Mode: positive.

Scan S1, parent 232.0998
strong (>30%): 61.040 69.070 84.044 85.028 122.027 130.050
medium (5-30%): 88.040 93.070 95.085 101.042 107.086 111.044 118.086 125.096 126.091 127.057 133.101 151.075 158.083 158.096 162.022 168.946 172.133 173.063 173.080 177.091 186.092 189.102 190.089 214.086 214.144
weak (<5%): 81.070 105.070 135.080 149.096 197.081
Ion C10H18NO3S+, likely [M+H]+ of C10H17NO3S; structure open. Confidence 0.75. Eluted at 128 s.
Peaks:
190.089 = C8H16NO2S+ (C2H2O lost)
173.063 = C8H13O2S+ (C2H5NO lost)
172.133 = C9H18NO2+ (COS lost)
162.022 = C5H8NO3S+ (C5H10 lost)
151.075 = C9H11O2+ (CH7NOS lost)
149.096 = C10H13O+ (H5NO2S lost)
135.080 = C9H11O+ (CH7NO2S lost)
133.101 = C10H13+ (H5NO3S lost)
130.050 = C5H8NO3+ (C5H10S lost)
127.057 = C7H11S+ (C3H7NO3 lost)
126.091 = C7H12NO+ (C3H6O2S lost)
125.096 = C8H13O+ (C2H5NO2S lost)
122.027 = C3H8NO2S+ (C7H10O lost)
118.086 = C5H12NO2+ (C5H6OS lost)
111.044 = C6H7O2+ (C4H11NOS lost)
107.086 = C8H11+ (C2H7NO3S lost)
105.070 = C8H9+ (C2H9NO3S lost)
101.042 = C5H9S+ (C5H9NO3 lost)
95.085 = C7H11+ (C3H7NO3S lost)
93.070 = C7H9+ (C3H9NO3S lost)
88.040 = C3H6NO2+ (C7H12OS lost)
85.028 = C4H5O2+ (C6H13NOS lost)
84.044 = C4H6NO+ (C6H12O2S lost)
81.070 = C6H9+ (C4H9NO3S lost)
69.070 = C5H9+ (C5H9NO3S lost)

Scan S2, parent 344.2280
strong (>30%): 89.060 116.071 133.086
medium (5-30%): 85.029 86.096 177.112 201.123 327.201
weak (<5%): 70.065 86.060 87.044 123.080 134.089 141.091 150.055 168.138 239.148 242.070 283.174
The ion is C14H34NO8+. Confidence 1.00. Eluted at 132 s.
Peaks:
327.201 = C14H31O8+ (NH3 lost)
177.112 = C8H17O4+ (C6H17NO4 lost)
133.086 = C6H13O3+
89.060 = C4H9O2+
85.029 = C4H5O2+

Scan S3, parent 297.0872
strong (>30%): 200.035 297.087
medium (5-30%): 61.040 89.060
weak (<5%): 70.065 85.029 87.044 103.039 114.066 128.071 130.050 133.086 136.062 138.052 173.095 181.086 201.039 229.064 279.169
Ion C11H18N2NaO4S+, likely [M+Na]+ of C11H18N2O4S; structure open. Another ion of the same compound would help confirm this. Confidence 0.93. Eluted at 135 s.
Peaks:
297.087 = precursor
200.035 = C6H11NNaO3S+ (C5H7NO lost)
138.052 = C5H9NNaO2+ (C6H9NO2S lost)
133.086 = C6H13O3+ (C5H5N2NaOS lost)
89.060 = C4H9O2+

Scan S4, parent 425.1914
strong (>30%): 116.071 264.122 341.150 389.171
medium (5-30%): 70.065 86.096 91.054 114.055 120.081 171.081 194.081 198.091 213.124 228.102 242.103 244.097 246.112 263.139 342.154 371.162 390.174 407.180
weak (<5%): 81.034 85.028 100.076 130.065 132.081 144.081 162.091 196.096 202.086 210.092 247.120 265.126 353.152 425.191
Ion C20H29N2O8+, likely [M+H]+ of C20H28N2O8; structure open. Confidence 0.95. Eluted at 137 s.
Chance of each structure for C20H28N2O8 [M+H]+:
O=C(CNC(Cc1ccccc1)C(=O)N1CCCC1C(=O)O)C(O)C(O)C(O)CO (in silico) 0.13
O=C(O)C1CCCN1C(=O)C(Cc1ccccc1)NCC1(O)OC(CO)C(O)C1O (in silico) 0.04
none of these 0.83
Peaks:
425.191 = precursor
407.180 = C20H27N2O7+ (H2O lost)
389.171 = C20H25N2O6+ (2 H2O lost)
341.150 = C19H21N2O4+ (CH8O4 lost)
264.122 = C14H18NO4+ (C6H11NO4 lost)
263.139 = C14H19N2O3+ (C6H10O5 lost)
246.112 = C14H16NO3+ (C6H13NO5 lost)
244.097 = C14H14NO3+ (C6H15NO5 lost)
242.103 = C11H16NO5+ (C9H13NO3 lost)
228.102 = C14H14NO2+ (C6H15NO6 lost)
213.124 = C10H17N2O3+
210.092 = C14H12NO+
202.086 = C12H12NO2+
198.091 = C13H12NO+
196.096 = C10H14NO3+
194.081 = C10H12NO3+
171.081 = C12H11O+
162.091 = C10H12NO+
130.065 = C9H8N+
120.081 = C8H10N+
116.071 = C5H10NO2+
114.055 = C5H8NO2+
91.054 = C7H7+
86.096 = C5H12N+
81.034 = C5H5O+
70.065 = C4H8N+

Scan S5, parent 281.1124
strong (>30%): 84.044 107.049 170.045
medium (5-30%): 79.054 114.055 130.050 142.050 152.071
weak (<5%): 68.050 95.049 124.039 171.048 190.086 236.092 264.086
Ion C13H17N2O5+, likely [M+H]+ of C13H16N2O5; structure open. Confidence 0.97. Eluted at 138 s.
Chance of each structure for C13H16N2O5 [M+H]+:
5-amino-5-oxo-2-[(2-phenoxyacetyl)amino]pentanoic acid, NC(=O)CCC(NC(=O)COc1ccccc1)C(=O)O (in silico) 0.22
none of these 0.78
Peaks:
170.045 = C7H8NO4+ (C6H9NO lost)
152.071 = C8H10NO2+ (C5H7NO3 lost)
142.050 = C6H8NO3+ (C7H9NO2 lost)
130.050 = C5H8NO3+ (C8H9NO2 lost)
114.055 = C5H8NO2+ (C8H9NO3 lost)
107.049 = C7H7O+ (C6H10N2O4 lost)
84.044 = C4H6NO+ (C9H11NO4 lost)
79.054 = C6H7+
68.050 = C4H6N+

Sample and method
Organism: Homo sapiens
Instrument: Q Exactive
Preparation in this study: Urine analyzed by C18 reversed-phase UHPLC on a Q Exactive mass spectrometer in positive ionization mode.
Clinical group: type 1 diabetes
Material: urine
Method: C18 RP-UHPLC positive mode, Q Exactive
Project: SEED Grants - - Urine
